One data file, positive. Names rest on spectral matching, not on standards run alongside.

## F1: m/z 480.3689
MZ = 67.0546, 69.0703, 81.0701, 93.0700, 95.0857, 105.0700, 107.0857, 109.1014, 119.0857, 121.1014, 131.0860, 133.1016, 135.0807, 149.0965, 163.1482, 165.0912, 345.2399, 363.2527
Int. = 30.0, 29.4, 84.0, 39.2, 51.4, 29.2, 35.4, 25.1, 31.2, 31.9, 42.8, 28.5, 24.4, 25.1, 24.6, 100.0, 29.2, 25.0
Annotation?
Tentative composition C28H50NO5+. Confidence 0.69. RT = 370 s.
Annotated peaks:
363.2527: C22H35O4+ (C6H15NO lost)
165.0912: C10H13O2+
163.1482: C12H19+
149.0965: C10H13O+
135.0807: C9H11O+
133.1016: C10H13+
131.0860: C10H11+
121.1014: C9H13+
119.0857: C9H11+
109.1014: C8H13+
107.0857: C8H11+
105.0700: C8H9+
95.0857: C7H11+
93.0700: C7H9+
81.0701: C6H9+
69.0703: C5H9+
67.0546: C5H7+

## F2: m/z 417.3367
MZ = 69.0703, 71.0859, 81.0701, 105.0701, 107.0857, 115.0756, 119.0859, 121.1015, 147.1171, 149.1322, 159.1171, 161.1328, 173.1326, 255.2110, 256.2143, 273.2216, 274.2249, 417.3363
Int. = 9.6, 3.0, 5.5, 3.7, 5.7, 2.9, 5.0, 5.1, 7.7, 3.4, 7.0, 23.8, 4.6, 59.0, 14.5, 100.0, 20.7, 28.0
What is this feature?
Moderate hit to Tigogenin, CC1CCC2(OC1)OC1CC3C4CCC5CC(O)CCC5(C)C4CCC3(C)C1C2C; C27H44O3 as [M+H]+. The formula is firmer than the structure. (Lipids and lipid-like molecules > Prenol lipids). RT = 424 s.
Annotated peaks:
417.3363: C27H45O3+ (precursor)
273.2216: C19H29O+ (C8H16O2 lost)
255.2110: C19H27+ (C8H18O3 lost)
173.1326: C13H17+
161.1328: C12H17+
159.1171: C12H15+
147.1171: C11H15+
121.1015: C9H13+
115.0756: C6H11O2+
105.0701: C8H9+
81.0701: C6H9+
69.0703: C5H9+

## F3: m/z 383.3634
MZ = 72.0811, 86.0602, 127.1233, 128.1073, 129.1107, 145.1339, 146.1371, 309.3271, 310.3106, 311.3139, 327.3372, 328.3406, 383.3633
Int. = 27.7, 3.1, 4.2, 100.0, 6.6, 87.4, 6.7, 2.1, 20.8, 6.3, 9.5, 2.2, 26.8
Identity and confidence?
C23H47N2O2+; most likely C23H46N2O2 as [M+H]+. No structure assigned. Confidence 0.99. RT = 380 s.
Annotated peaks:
383.3633: C23H47N2O2+ (precursor)
327.3372: C20H43N2O+ (C3H4O lost)
310.3106: C20H40NO+ (C3H7NO lost)
145.1339: C7H17N2O+
128.1073: C7H14NO+
127.1233: C7H15N2+
72.0811: C4H10N+
Possible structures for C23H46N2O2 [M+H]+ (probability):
17% CCCCCCCCCCCCCCCC(=O)NCCCCNC(=O)CC (in silico)
83% not listed

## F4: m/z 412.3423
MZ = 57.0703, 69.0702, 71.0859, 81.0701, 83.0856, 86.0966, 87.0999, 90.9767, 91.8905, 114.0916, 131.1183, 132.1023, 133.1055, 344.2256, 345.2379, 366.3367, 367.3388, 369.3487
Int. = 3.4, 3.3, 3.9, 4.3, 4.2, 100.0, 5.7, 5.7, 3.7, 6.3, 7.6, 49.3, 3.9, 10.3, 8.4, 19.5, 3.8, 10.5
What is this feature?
Ion formula C24H46NO4+; adduct and structure open. Class: Carboxylic acids and derivatives. Confidence 1.00. RT = 368 s.
Annotated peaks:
366.3367: C23H44NO2+ (CH2O2 lost)
132.1023: C6H14NO2+
114.0916: C6H12NO+
86.0966: C5H12N+
83.0856: C6H11+
81.0701: C6H9+

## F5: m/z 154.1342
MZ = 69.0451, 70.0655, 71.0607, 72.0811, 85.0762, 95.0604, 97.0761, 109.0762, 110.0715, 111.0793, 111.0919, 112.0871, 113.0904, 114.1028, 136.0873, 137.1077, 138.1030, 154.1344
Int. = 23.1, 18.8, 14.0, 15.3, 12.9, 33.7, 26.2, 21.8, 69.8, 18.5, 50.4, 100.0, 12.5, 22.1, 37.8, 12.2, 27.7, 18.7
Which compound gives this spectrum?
C8H16N3+; most likely C8H15N3 as [M+H]+. No structure assigned. Confidence 0.84. RT = 474 s.
Annotated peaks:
154.1344: C8H16N3+ (precursor)
138.1030: C7H12N3+ (CH4 lost)
137.1077: C8H13N2+ (NH3 lost)
114.1028: C5H12N3+ (C3H4 lost)
112.0871: C5H10N3+ (C3H6 lost)
111.0919: C6H11N2+ (C2H5N lost)
110.0715: C5H8N3+ (C3H8 lost)
109.0762: C6H9N2+ (C2H7N lost)
97.0761: C5H9N2+ (C3H7N lost)
95.0604: C5H7N2+ (C3H9N lost)
85.0762: C4H9N2+ (C4H7N lost)
72.0811: C4H10N+ (C4H6N2 lost)
71.0607: C3H7N2+ (C5H9N lost)
70.0655: C4H8N+ (C4H8N2 lost)
69.0451: C3H5N2+ (C5H11N lost)

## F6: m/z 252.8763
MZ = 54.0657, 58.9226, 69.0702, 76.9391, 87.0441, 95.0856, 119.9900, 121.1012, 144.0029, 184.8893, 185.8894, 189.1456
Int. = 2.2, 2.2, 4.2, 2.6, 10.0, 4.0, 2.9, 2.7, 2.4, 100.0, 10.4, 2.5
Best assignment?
No confident match or formula. RT = 437 s

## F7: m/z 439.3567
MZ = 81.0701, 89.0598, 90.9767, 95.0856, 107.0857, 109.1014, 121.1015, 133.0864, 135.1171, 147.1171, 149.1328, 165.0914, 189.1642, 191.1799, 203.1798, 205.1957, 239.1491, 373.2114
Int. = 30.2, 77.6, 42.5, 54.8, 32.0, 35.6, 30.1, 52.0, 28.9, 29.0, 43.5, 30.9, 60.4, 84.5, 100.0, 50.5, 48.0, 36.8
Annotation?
Ion formula C30H47O2+; adduct and structure open. Class: Prenol lipids. Confidence 1.00. RT = 390 s.
Annotated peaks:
205.1957: C15H25+
203.1798: C15H23+
191.1799: C14H23+
189.1642: C14H21+
165.0914: C10H13O2+
149.1328: C11H17+
147.1171: C11H15+
135.1171: C10H15+
121.1015: C9H13+
109.1014: C8H13+
107.0857: C8H11+
95.0856: C7H11+
81.0701: C6H9+

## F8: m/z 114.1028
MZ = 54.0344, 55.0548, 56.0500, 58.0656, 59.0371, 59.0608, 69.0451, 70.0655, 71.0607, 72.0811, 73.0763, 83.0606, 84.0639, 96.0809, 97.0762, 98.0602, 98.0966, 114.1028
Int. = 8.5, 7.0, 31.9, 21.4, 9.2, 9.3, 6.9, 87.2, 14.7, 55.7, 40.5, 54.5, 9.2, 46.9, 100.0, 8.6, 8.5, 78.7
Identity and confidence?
Ion formula C5H12N3+; adduct and structure open. Confidence 1.00. RT = 464 s.
Annotated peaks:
114.1028: C5H12N3+ (precursor)
97.0762: C5H9N2+ (NH3 lost)
83.0606: C4H7N2+ (CH5N lost)
73.0763: C3H9N2+ (C2H3N lost)
72.0811: C4H10N+ (CH2N2 lost)
71.0607: C3H7N2+ (C2H5N lost)
70.0655: C4H8N+ (CH4N2 lost)
69.0451: C3H5N2+ (C2H7N lost)
59.0608: C2H7N2+ (C3H5N lost)
58.0656: C3H8N+ (C2H4N2 lost)
56.0500: C3H6N+ (C2H6N2 lost)
55.0548: C4H7+ (CH5N3 lost)
54.0344: C3H4N+ (C2H8N2 lost)

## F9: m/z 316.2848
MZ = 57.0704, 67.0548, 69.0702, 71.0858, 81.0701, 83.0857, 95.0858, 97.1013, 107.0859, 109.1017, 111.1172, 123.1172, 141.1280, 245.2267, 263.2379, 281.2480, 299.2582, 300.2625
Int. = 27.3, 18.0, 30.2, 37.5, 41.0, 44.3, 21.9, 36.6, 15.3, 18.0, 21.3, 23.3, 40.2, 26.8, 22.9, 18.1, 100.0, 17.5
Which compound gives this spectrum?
C18H38NO3+; most likely C18H34O3 as [M+NH4]+. No structure assigned. Class: Fatty Acyls. Confidence 0.97. RT = 367 s.
Annotated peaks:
299.2582: C18H35O3+ (NH3 lost)
281.2480: C18H33O2+ (H2O + NH3 lost)
263.2379: C18H31O+ (2 H2O + NH3 lost)
245.2267: C18H29+ (H9NO3 lost)
141.1280: C9H17O+ (C9H21NO2 lost)
123.1172: C9H15+ (C9H23NO3 lost)
111.1172: C8H15+
109.1017: C8H13+
107.0859: C8H11+
97.1013: C7H13+
95.0858: C7H11+
83.0857: C6H11+
81.0701: C6H9+
71.0858: C5H11+
69.0702: C5H9+
67.0548: C5H7+
57.0704: C4H9+
Possible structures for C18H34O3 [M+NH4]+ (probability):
30% 10-Oxooctadecanoic acid, CCCCCCCCC(=O)CCCCCCCCC(=O)O
11% FA 18:1+1O, CCCCCCCCC1OC1CCCCCCCC(=O)O
59% not listed

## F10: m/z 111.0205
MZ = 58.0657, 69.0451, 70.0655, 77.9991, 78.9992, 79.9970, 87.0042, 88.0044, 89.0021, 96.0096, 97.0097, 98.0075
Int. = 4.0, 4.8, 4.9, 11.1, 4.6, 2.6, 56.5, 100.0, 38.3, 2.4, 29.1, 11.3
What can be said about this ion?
Unknown. RT = 400 s

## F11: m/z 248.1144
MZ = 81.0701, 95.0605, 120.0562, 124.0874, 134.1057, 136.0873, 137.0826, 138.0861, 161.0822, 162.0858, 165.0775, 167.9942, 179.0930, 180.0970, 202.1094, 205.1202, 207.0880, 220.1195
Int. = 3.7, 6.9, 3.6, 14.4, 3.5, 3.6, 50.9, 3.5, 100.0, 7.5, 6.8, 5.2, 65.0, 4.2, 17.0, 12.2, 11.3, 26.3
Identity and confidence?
Tentative composition C11H14N5O2+. Confidence 0.61. RT = 449 s.
Annotated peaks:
220.1195: C10H14N5O+ (CO lost)
207.0880: C9H11N4O2+ (C2H3N lost)
202.1094: C10H12N5+ (CH2O2 lost)
179.0930: C8H11N4O+ (C3H3NO lost)
165.0775: C7H9N4O+ (C4H5NO lost)
161.0822: C8H9N4+ (C3H5NO2 lost)
137.0826: C6H9N4+ (C5H5NO2 lost)
124.0874: C6H10N3+ (C5H4N2O2 lost)
95.0605: C5H7N2+ (C6H7N3O2 lost)

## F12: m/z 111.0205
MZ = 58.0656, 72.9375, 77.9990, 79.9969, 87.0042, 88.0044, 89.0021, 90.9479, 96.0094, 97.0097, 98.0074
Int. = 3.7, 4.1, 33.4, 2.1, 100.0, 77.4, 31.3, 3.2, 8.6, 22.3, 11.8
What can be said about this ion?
Unknown. RT = 366 s

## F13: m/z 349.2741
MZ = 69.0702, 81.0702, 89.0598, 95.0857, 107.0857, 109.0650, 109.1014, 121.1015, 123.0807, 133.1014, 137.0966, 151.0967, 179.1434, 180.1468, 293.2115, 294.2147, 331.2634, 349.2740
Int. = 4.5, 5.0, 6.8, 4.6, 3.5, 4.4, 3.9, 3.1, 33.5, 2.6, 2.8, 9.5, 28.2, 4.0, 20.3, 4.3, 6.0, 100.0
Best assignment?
Ion formula C22H37O3+; adduct and structure open. Confidence 1.00. RT = 402 s.
Annotated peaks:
349.2740: C22H37O3+ (precursor)
331.2634: C22H35O2+ (H2O lost)
293.2115: C18H29O3+ (C4H8 lost)
179.1434: C12H19O+ (C10H18O2 lost)
137.0966: C9H13O+
133.1014: C10H13+
123.0807: C8H11O+
121.1015: C9H13+
109.1014: C8H13+
109.0650: C7H9O+
107.0857: C8H11+
95.0857: C7H11+
81.0702: C6H9+
69.0702: C5H9+

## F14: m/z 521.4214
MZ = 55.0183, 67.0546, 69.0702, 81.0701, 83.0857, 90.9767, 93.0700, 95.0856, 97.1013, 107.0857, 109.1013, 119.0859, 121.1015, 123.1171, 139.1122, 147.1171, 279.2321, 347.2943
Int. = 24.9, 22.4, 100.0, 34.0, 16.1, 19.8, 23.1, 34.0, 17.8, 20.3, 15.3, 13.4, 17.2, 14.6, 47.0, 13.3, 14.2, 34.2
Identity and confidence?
Ion formula C32H57O5+; adduct and structure open. Confidence 0.93. RT = 385 s.
Annotated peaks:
347.2943: C23H39O2+ (C9H18O3 lost)
279.2321: C18H31O2+
147.1171: C11H15+
139.1122: C9H15O+
123.1171: C9H15+
121.1015: C9H13+
119.0859: C9H11+
109.1013: C8H13+
107.0857: C8H11+
97.1013: C7H13+
95.0856: C7H11+
93.0700: C7H9+
83.0857: C6H11+
81.0701: C6H9+
69.0702: C5H9+
67.0546: C5H7+
55.0183: C3H3O+

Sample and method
Source: Homo sapiens
MS platform: Q Exactive
Study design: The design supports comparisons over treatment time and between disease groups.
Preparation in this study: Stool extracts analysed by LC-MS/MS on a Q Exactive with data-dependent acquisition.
Time: week 2
Material: feces
Clinical group: Crohn's disease
Study: Untargeted Metabolomics Samples UCSD
Keywords: untargeted metabolomics, LCMS
